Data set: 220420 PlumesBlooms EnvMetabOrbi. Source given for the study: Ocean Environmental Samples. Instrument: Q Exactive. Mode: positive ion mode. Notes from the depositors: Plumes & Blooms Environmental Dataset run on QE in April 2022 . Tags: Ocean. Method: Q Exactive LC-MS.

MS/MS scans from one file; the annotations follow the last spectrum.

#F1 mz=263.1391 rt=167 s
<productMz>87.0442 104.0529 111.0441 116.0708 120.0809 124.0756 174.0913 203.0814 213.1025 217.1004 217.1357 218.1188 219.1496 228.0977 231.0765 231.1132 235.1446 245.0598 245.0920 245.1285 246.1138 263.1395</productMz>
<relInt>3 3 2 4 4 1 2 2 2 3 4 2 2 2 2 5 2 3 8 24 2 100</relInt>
<label>"C4H7O2+ (C10H12N2O lost)" "" "C6H7O2+ (C8H12N2O lost)" "C5H10NO2+ (C9H9NO lost)" "C8H10N+ (C6H9NO3 lost)" "C7H10NO+ (C7H9NO2 lost)" "C11H12NO+ (C3H7NO2 lost)" "C11H11N2O2+ (C3H8O lost)" "C13H13N2O+ (CH6O2 lost)" "" "" "" "C13H19N2O+ (CO2 lost)" "" "" "C13H15N2O2+ (CH4O lost)" "C13H19N2O2+ (CO lost)" "" "" "C14H17N2O2+ (H2O lost)" "" "C14H19N2O3+ (precursor)"</label>
#F2 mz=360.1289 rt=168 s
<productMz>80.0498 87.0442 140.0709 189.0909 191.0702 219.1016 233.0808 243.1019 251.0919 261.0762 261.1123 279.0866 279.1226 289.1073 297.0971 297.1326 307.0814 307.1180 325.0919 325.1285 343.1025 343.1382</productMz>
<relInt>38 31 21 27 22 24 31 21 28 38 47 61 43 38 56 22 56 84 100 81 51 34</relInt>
<label>"" "C4H7O2+" "" "C12H13O2+ (C3H9NO7 lost)" "C11H11O3+ (C4H11NO6 lost)" "C13H15O3+ (C2H7NO6 lost)" "C13H13O4+ (C2H9NO5 lost)" "" "C13H15O5+ (C2H7NO4 lost)" "C14H13O5+ (CH9NO4 lost)" "" "C14H15O6+ (CH7NO3 lost)" "" "" "C14H17O7+ (CH5NO2 lost)" "" "C15H15O7+ (2 H2O + NH3 lost)" "" "C15H17O8+ (H2O + NH3 lost)" "" "C15H19O9+ (NH3 lost)" ""</label>
#F3 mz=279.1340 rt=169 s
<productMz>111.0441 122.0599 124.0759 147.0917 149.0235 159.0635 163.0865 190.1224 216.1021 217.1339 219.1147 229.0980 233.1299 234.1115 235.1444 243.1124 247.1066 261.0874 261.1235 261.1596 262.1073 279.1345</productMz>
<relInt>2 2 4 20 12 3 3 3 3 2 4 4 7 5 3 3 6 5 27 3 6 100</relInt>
<label>"C6H7O2+ (C8H12N2O2 lost)" "C7H8NO+ (C7H11NO3 lost)" "C7H10NO+ (C7H9NO3 lost)" "C9H11N2+ (C5H8O4 lost)" "C8H5O3+ (C6H14N2O lost)" "" "C9H11N2O+ (C5H8O3 lost)" "C12H16NO+ (C2H3NO3 lost)" "C13H14NO2+ (CH5NO2 lost)" "C13H17N2O+ (CH2O3 lost)" "" "C13H13N2O2+ (CH6O2 lost)" "" "" "C13H19N2O2+ (CO2 lost)" "C14H15N2O2+ (2 H2O lost)" "" "" "C14H17N2O3+ (H2O lost)" "" "C14H16NO4+ (NH3 lost)" "C14H19N2O4+ (precursor)"</label>
#F4 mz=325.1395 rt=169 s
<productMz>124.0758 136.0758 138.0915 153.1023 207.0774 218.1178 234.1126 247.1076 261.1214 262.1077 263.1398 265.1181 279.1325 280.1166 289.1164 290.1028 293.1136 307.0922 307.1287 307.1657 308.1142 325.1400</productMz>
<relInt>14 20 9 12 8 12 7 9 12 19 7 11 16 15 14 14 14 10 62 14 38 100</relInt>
<label>"C7H10NO+" "C8H10NO+ (C7H11NO5 lost)" "C8H12NO+ (C7H9NO5 lost)" "C8H13N2O+ (C7H8O5 lost)" "C10H11N2O3+ (C5H10O3 lost)" "C13H16NO2+ (C2H5NO4 lost)" "C13H16NO3+ (C2H5NO3 lost)" "C13H15N2O3+ (C2H6O3 lost)" "" "C14H16NO4+ (CH5NO2 lost)" "C14H19N2O3+ (CH2O3 lost)" "C13H17N2O4+ (C2H4O2 lost)" "" "" "" "C15H16NO5+ (H2O + NH3 lost)" "C14H17N2O5+ (CH4O lost)" "" "C15H19N2O5+ (H2O lost)" "" "" "C15H21N2O6+ (precursor)"</label>
#F5 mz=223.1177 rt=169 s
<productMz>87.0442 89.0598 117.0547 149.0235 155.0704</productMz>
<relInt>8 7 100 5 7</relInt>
<label>"C4H7O2+ (C5H12O4 lost)" "C4H9O2+ (C5H10O4 lost)" "C5H9O3+ (C4H10O3 lost)" "" "C8H11O3+ (CH8O3 lost)"</label>
#F6 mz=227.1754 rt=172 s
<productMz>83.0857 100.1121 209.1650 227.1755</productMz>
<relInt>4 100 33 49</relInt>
<label>"C6H11+ (C6H12N2O2 lost)" "C6H14N+ (C6H9NO2 lost)" "C12H21N2O+ (H2O lost)" "C12H23N2O2+ (precursor)"</label>
#F7 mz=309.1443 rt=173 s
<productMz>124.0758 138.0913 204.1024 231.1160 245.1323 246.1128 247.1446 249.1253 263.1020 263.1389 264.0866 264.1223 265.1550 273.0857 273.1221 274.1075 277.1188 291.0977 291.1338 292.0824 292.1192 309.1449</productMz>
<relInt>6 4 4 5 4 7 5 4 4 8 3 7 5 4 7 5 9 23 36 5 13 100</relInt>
<label>"C7H10NO+ (C8H11NO4 lost)" "C8H12NO+ (C7H9NO4 lost)" "C12H14NO2+ (C3H7NO3 lost)" "" "" "C14H16NO3+ (CH5NO2 lost)" "C14H19N2O2+ (CH2O3 lost)" "" "C13H15N2O4+ (C2H6O lost)" "C14H19N2O3+ (CH2O2 lost)" "C13H14NO5+ (C2H7N lost)" "C14H18NO4+ (CH3NO lost)" "C14H21N2O3+ (CO2 lost)" "" "" "C15H16NO4+ (H2O + NH3 lost)" "C14H17N2O4+ (CH4O lost)" "" "C15H19N2O4+ (H2O lost)" "" "" "C15H21N2O5+ (precursor)"</label>
#F8 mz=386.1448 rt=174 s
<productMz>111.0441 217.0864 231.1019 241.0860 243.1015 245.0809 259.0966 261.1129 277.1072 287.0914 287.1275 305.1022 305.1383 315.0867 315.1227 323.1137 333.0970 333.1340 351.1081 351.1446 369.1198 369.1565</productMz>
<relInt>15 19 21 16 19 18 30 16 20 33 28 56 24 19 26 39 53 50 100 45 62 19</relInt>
<label>"C6H7O2+" "C13H13O3+ (C4H11NO6 lost)" "C14H15O3+ (C3H9NO6 lost)" "C15H13O3+ (C2H11NO6 lost)" "C15H15O3+ (C2H9NO6 lost)" "C14H13O4+ (C3H11NO5 lost)" "C15H15O4+ (C2H9NO5 lost)" "C15H17O4+ (C2H7NO5 lost)" "C15H17O5+ (C2H7NO4 lost)" "C16H15O5+ (CH9NO4 lost)" "" "C16H17O6+ (CH7NO3 lost)" "" "C17H15O6+ (H9NO3 lost)" "" "C16H19O7+ (CH5NO2 lost)" "C17H17O7+ (2 H2O + NH3 lost)" "" "C17H19O8+ (H2O + NH3 lost)" "" "" ""</label>
#F9 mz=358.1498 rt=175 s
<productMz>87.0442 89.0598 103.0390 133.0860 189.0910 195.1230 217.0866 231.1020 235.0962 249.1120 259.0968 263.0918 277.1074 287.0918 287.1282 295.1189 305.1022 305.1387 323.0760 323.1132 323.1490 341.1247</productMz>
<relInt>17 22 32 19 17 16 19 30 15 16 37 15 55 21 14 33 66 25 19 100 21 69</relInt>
<label>"C4H7O2+" "C4H9O2+" "C4H7O3+" "C6H13O3+" "C12H13O2+ (C4H11NO6 lost)" "C8H19O5+ (C8H5NO3 lost)" "C13H13O3+ (C3H11NO5 lost)" "C14H15O3+ (C2H9NO5 lost)" "C13H15O4+ (C3H9NO4 lost)" "C14H17O4+ (C2H7NO4 lost)" "C15H15O4+ (CH9NO4 lost)" "C14H15O5+ (C2H9NO3 lost)" "C15H17O5+ (CH7NO3 lost)" "C16H15O5+ (H9NO3 lost)" "" "" "C16H17O6+ (2 H2O + NH3 lost)" "" "" "C16H19O7+ (H2O + NH3 lost)" "" ""</label>
#F10 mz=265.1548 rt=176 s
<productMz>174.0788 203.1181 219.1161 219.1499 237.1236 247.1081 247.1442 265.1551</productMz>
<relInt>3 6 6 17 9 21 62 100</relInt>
<label>"" "C12H15N2O+ (C2H6O2 lost)" "" "C13H19N2O+ (CH2O2 lost)" "C12H17N2O3+ (C2H4 lost)" "" "C14H19N2O2+ (H2O lost)" "C14H21N2O3+ (precursor)"</label>
#F11 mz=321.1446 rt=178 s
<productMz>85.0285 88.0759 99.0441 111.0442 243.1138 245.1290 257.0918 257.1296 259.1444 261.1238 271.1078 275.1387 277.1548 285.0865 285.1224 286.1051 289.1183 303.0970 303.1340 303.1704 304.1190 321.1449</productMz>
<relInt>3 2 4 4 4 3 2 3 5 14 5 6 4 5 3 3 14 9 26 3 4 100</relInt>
<label>"C4H5O2+" "C4H10NO+" "C5H7O2+" "C6H7O2+" "C14H15N2O2+ (C2H6O3 lost)" "C14H17N2O2+ (C2H4O3 lost)" "C14H13N2O3+ (C2H8O2 lost)" "C15H17N2O2+ (CH2O2 + H2O lost)" "C15H19N2O2+ (CH2O3 lost)" "C14H17N2O3+ (C2H4O2 lost)" "C15H15N2O3+ (CH6O2 lost)" "C15H19N2O3+ (CH2O2 lost)" "C15H21N2O3+ (CO2 lost)" "" "" "" "C15H17N2O4+ (CH4O lost)" "" "C16H19N2O4+ (H2O lost)" "" "C16H18NO5+ (NH3 lost)" "C16H21N2O5+ (precursor)"</label>
#F12 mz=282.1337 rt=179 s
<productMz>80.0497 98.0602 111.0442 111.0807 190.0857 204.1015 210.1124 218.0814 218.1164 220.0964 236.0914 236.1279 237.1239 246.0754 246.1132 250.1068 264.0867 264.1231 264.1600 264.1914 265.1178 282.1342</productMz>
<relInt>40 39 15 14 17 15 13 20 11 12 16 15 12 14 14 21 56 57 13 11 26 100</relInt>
<label>"C5H6N+" "C5H8NO+ (C9H12O4 lost)" "C6H7O2+ (C8H13NO3 lost)" "C7H11O+ (C7H9NO4 lost)" "C11H12NO2+ (C3H8O3 lost)" "C12H14NO2+ (C2H6O3 lost)" "C11H16NO3+ (C3H4O2 lost)" "C12H12NO3+ (C2H8O2 lost)" "" "C12H14NO3+ (C2H6O2 lost)" "C12H14NO4+ (C2H6O lost)" "C13H18NO3+ (CH2O2 lost)" "" "" "C14H16NO3+ (2 H2O lost)" "C13H16NO4+ (CH4O lost)" "" "C14H18NO4+ (H2O lost)" "" "" "" "C14H20NO5+ (precursor)"</label>
#F13 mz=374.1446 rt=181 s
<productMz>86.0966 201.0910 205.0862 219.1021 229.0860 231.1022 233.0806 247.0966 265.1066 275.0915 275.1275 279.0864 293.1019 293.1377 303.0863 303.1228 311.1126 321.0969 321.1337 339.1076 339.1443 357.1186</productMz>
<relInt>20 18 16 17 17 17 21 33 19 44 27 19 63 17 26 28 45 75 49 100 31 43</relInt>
<label>"" "C13H13O2+ (C3H11NO7 lost)" "C12H13O3+ (C4H11NO6 lost)" "C13H15O3+ (C3H9NO6 lost)" "C14H13O3+ (C2H11NO6 lost)" "C14H15O3+ (C2H9NO6 lost)" "C13H13O4+ (C3H11NO5 lost)" "C14H15O4+ (C2H9NO5 lost)" "C14H17O5+ (C2H7NO4 lost)" "C15H15O5+ (CH9NO4 lost)" "" "C14H15O6+ (C2H9NO3 lost)" "C15H17O6+ (CH7NO3 lost)" "" "C16H15O6+ (H9NO3 lost)" "" "C15H19O7+ (CH5NO2 lost)" "C16H17O7+ (2 H2O + NH3 lost)" "" "C16H19O8+ (H2O + NH3 lost)" "" "C16H21O9+ (NH3 lost)"</label>
#F14 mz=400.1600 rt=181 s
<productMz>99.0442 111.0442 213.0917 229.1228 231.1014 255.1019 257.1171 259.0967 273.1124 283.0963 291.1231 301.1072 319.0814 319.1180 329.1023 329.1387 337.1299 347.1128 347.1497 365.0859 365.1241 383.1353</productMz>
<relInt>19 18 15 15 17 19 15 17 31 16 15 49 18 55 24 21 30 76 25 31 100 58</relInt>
<label>"C5H7O2+" "C6H7O2+" "C14H13O2+ (C4H13NO7 lost)" "C15H17O2+ (C3H9NO7 lost)" "C14H15O3+ (C4H11NO6 lost)" "C16H15O3+ (C2H11NO6 lost)" "C16H17O3+ (C2H9NO6 lost)" "C15H15O4+ (C3H11NO5 lost)" "C16H17O4+ (C2H9NO5 lost)" "C17H15O4+ (CH11NO5 lost)" "C16H19O5+ (C2H7NO4 lost)" "C17H17O5+ (CH9NO4 lost)" "C16H15O7+ (C2H11NO2 lost)" "C17H19O6+ (CH7NO3 lost)" "C18H17O6+ (H9NO3 lost)" "" "" "C18H19O7+ (2 H2O + NH3 lost)" "" "" "C18H21O8+ (H2O + NH3 lost)" ""</label>
#F15 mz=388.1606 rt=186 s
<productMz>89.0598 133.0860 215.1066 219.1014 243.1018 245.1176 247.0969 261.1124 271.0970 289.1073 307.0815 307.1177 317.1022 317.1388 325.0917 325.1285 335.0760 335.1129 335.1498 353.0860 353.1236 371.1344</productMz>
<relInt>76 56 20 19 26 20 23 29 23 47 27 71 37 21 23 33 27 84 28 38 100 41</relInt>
<label>"C4H9O2+" "C6H13O3+" "C14H15O2+ (C3H11NO7 lost)" "C13H15O3+ (C4H11NO6 lost)" "C15H15O3+ (C2H11NO6 lost)" "C15H17O3+ (C2H9NO6 lost)" "C14H15O4+ (C3H11NO5 lost)" "C15H17O4+ (C2H9NO5 lost)" "C16H15O4+ (CH11NO5 lost)" "C16H17O5+ (CH9NO4 lost)" "C15H15O7+ (C2H11NO2 lost)" "C16H19O6+ (CH7NO3 lost)" "C17H17O6+ (H9NO3 lost)" "" "C15H17O8+ (C2H9NO lost)" "C16H21O7+ (CH5NO2 lost)" "" "C17H19O7+ (2 H2O + NH3 lost)" "" "" "C17H21O8+ (H2O + NH3 lost)" "C17H23O9+ (NH3 lost)"</label>
#F16 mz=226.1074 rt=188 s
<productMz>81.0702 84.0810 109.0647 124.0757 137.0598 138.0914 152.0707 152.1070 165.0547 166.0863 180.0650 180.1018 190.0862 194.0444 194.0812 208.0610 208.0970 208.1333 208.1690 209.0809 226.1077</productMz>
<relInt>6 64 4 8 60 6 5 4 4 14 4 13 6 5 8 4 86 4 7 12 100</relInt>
<label>"C6H9+ (C5H7NO4 lost)" "C5H10N+ (C6H6O4 lost)" "C7H9O+ (C4H7NO3 lost)" "C7H10NO+ (C4H6O3 lost)" "C8H9O2+ (C3H7NO2 lost)" "C8H12NO+ (C3H4O3 lost)" "C8H10NO2+ (C3H6O2 lost)" "C9H14NO+ (C2H2O3 lost)" "C9H9O3+ (C2H7NO lost)" "C9H12NO2+ (C2H4O2 lost)" "C9H10NO3+ (C2H6O lost)" "C10H14NO2+ (CH2O2 lost)" "C11H12NO2+ (2 H2O lost)" "" "C10H12NO3+ (CH4O lost)" "" "C11H14NO3+ (H2O lost)" "" "" "C11H13O4+ (NH3 lost)" "C11H16NO4+ (precursor)"</label>
#F17 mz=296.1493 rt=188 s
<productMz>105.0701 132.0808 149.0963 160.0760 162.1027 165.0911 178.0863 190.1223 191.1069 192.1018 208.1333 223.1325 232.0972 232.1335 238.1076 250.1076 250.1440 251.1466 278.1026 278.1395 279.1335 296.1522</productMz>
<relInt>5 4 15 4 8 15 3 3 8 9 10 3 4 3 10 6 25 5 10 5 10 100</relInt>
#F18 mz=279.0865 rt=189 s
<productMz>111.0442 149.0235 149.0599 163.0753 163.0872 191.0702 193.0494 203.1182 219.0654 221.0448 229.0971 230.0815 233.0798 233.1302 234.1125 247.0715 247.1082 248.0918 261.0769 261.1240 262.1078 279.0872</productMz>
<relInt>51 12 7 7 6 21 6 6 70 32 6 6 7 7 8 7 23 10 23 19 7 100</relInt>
<label>"C6H7O2+ (C8H8O4 lost)" "C8H5O3+ (C6H10O3 lost)" "C9H9O2+ (C5H6O4 lost)" "C10H11O2+ (C4H4O4 lost)" "" "C11H11O3+ (C3H4O3 lost)" "C10H9O4+ (C4H6O2 lost)" "" "C12H11O4+ (C2H4O2 lost)" "C11H9O5+ (C3H6O lost)" "" "" "" "" "" "" "" "" "C14H13O5+ (H2O lost)" "" "" "C14H15O6+ (precursor)"</label>
#F19 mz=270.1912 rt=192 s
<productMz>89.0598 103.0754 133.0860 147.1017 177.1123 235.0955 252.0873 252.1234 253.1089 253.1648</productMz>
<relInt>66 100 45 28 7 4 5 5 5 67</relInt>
<label>"C4H9O2+ (C7H19NO4 lost)" "C5H11O2+ from *CCOCCOC" "C6H13O3+ (C5H15NO3 lost)" "C7H15O3+ from *CCOCCOCCOC" "C8H17O4+ (C3H11NO2 lost)" "" "" "" "" "C11H25O6+ (NH3 lost)"</label>
#F20 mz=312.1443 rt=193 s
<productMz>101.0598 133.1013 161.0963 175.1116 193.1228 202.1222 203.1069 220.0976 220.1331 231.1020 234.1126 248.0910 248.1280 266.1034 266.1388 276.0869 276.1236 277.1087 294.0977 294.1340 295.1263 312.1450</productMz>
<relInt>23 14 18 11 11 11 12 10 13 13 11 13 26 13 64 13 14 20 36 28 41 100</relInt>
<label>"C5H9O2+" "C10H13+ (C5H9NO6 lost)" "C11H13O+ (C4H9NO5 lost)" "C12H15O+ (C3H7NO5 lost)" "C12H17O2+ (C3H5NO4 lost)" "C13H16NO+ (C2H6O5 lost)" "C13H15O2+ (C2H7NO4 lost)" "C12H14NO3+ (C3H8O3 lost)" "C13H18NO2+ (C2H4O4 lost)" "C14H15O3+ (CH7NO3 lost)" "C13H16NO3+ (C2H6O3 lost)" "C13H14NO4+ (C2H8O2 lost)" "C14H18NO3+ (CH2O2 + H2O lost)" "C13H16NO5+ (C2H6O lost)" "C14H20NO4+ (CH2O2 lost)" "" "C15H18NO4+ (2 H2O lost)" "" "" "C15H20NO5+ (H2O lost)" "" "C15H22NO6+ (precursor)"</label>
#F21 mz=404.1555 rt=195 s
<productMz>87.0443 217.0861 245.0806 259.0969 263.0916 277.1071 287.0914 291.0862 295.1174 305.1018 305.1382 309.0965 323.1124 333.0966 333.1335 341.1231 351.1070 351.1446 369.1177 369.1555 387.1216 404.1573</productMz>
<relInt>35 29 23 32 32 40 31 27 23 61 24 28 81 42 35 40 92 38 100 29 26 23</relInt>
<label>"C4H7O2+" "C13H13O3+ (C4H13NO7 lost)" "C14H13O4+ (C3H13NO6 lost)" "C15H15O4+ (C2H11NO6 lost)" "C14H15O5+ (C3H11NO5 lost)" "C15H17O5+ (C2H9NO5 lost)" "C16H15O5+ (CH11NO5 lost)" "C15H15O6+ (C2H11NO4 lost)" "C15H19O6+ (C2H7NO4 lost)" "C16H17O6+ (CH9NO4 lost)" "" "C15H17O7+ (C2H9NO3 lost)" "C16H19O7+ (CH7NO3 lost)" "C17H17O7+ (H9NO3 lost)" "" "C16H21O8+ (CH5NO2 lost)" "C17H19O8+ (2 H2O + NH3 lost)" "" "C17H21O9+ (H2O + NH3 lost)" "" "" "C17H26NO10+ (precursor)"</label>
#F22 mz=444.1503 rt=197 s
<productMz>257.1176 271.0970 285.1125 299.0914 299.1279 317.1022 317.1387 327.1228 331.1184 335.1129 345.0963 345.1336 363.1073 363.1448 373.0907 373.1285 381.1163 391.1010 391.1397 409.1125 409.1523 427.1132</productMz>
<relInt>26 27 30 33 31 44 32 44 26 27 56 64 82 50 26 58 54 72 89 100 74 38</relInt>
<label>"C16H17O3+ (C3H9NO8 lost)" "C16H15O4+ (C3H11NO7 lost)" "C17H17O4+ (C2H9NO7 lost)" "C17H15O5+ (C2H11NO6 lost)" "C18H19O4+ (CH7NO7 lost)" "C17H17O6+ (C2H9NO5 lost)" "C18H21O5+ (CH5NO6 lost)" "" "C18H19O6+ (CH7NO5 lost)" "C17H19O7+ (C2H7NO4 lost)" "C18H17O7+ (CH9NO4 lost)" "" "C18H19O8+ (CH7NO3 lost)" "" "" "" "" "" "" "C19H21O10+ (H2O + NH3 lost)" "" ""</label>
#F23 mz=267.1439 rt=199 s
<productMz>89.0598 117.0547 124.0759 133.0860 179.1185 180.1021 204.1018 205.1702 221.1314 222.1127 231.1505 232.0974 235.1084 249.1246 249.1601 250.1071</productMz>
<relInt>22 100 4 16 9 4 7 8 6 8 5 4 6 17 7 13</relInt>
<label>"C4H9O2+ (C7H14O5 lost)" "C5H9O3+ (C6H14O4 lost)" "" "C6H13O3+ (C5H10O4 lost)" "" "" "" "" "" "" "" "" "" "" "" ""</label>
#F24 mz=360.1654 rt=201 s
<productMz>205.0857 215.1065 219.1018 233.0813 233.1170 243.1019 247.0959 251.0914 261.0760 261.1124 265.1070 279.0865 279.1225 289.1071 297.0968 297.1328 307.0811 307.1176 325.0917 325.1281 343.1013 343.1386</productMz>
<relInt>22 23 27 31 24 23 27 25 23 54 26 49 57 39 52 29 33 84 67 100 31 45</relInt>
<label>"" "C14H15O2+ (C2H11NO6 lost)" "C13H15O3+ (C3H11NO5 lost)" "C13H13O4+ (C3H13NO4 lost)" "C14H17O3+ (C2H9NO5 lost)" "C15H15O3+ (CH11NO5 lost)" "C14H15O4+ (C2H11NO4 lost)" "C13H15O5+ (C3H11NO3 lost)" "C14H13O5+ (C2H13NO3 lost)" "C15H17O4+ (CH9NO4 lost)" "C14H17O5+ (C2H9NO3 lost)" "C14H15O6+ (C2H11NO2 lost)" "C15H19O5+ (CH7NO3 lost)" "C16H17O5+ (H9NO3 lost)" "C14H17O7+ (C2H9NO lost)" "C15H21O6+ (CH5NO2 lost)" "" "C16H19O6+ (2 H2O + NH3 lost)" "" "C16H21O7+ (H2O + NH3 lost)" "" "C16H23O8+ (NH3 lost)"</label>
#F25 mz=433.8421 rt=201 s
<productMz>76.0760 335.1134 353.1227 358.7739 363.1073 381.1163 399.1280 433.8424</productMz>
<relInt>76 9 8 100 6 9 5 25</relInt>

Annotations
F1 (263.1391): Composition C14H19N2O3+; not identified further.
F2 (360.1289): Composition C15H22NO9+; not identified further. Estimated probability 0.99.
F3 (279.1340): Composition C14H19N2O4+; not identified further. Estimated probability 0.95.
F4 (325.1395): Composition C15H21N2O6+; not identified further. Estimated probability 0.99.
F5 (223.1177): C9H19O6+; most likely C9H18O6 as [M+H]+. No structure assigned. Estimated probability 0.99.
F6 (227.1754): Composition C12H23N2O2+; not identified further. Estimated probability 1.00.
F7 (309.1443): Composition C15H21N2O5+; not identified further.
F8 (386.1448): C17H24NO9+; most likely C17H20O9 as [M+NH4]+. No structure assigned. Estimated probability 0.95.
F9 (358.1498): C16H24NO8+; most likely C16H20O8 as [M+NH4]+. No structure assigned.
F10 (265.1548): Composition C14H21N2O3+; not identified further. Estimated probability 0.99.
F11 (321.1446): Composition C16H21N2O5+; not identified further. Estimated probability 1.00.
F12 (282.1337): Composition C14H20NO5+; not identified further.
F13 (374.1446): Composition C16H24NO9+; not identified further. Estimated probability 1.00.
F14 (400.1600): C18H26NO9+; most likely C18H22O9 as [M+NH4]+. No structure assigned. Estimated probability 0.98.
F15 (388.1606): C17H26NO9+; most likely C17H22O9 as [M+NH4]+. No structure assigned. Estimated probability 0.98.
F16 (226.1074): C11H16NO4+; most likely C11H15NO4 as [M+H]+. No structure assigned. Estimated probability 0.88.
F17 (296.1493): No annotation.
F18 (279.0865): Composition C14H15O6+; not identified further.
F19 (270.1912): Best structure, with high confidence: 2,5,8,11,14-Pentaoxahexadecan-16-ol, COCCOCCOCCOCCOCCO (C11H24O6, [M+NH4]+). Class: Organooxygen compounds.
Chance of each structure for C11H24O6 [M+NH4]+: 94% 2,5,8,11,14-Pentaoxahexadecan-16-ol, COCCOCCOCCOCCOCCO; 6% none of these
F20 (312.1443): C15H22NO6+; most likely C15H21NO6 as [M+H]+. No structure assigned. Estimated probability 0.91.
F21 (404.1555): C17H26NO10+; most likely C17H22O10 as [M+NH4]+. No structure assigned. Estimated probability 0.93.
F22 (444.1503): C19H26NO11+; most likely C19H22O11 as [M+NH4]+. No structure assigned.
F23 (267.1439): C11H23O7+; most likely C11H22O7 as [M+H]+. No structure assigned. Class: Carboxylic acids and derivatives.
F24 (360.1654): C16H26NO8+; most likely C16H22O8 as [M+NH4]+. No structure assigned. Estimated probability 1.00.
F25 (433.8421): Unknown.
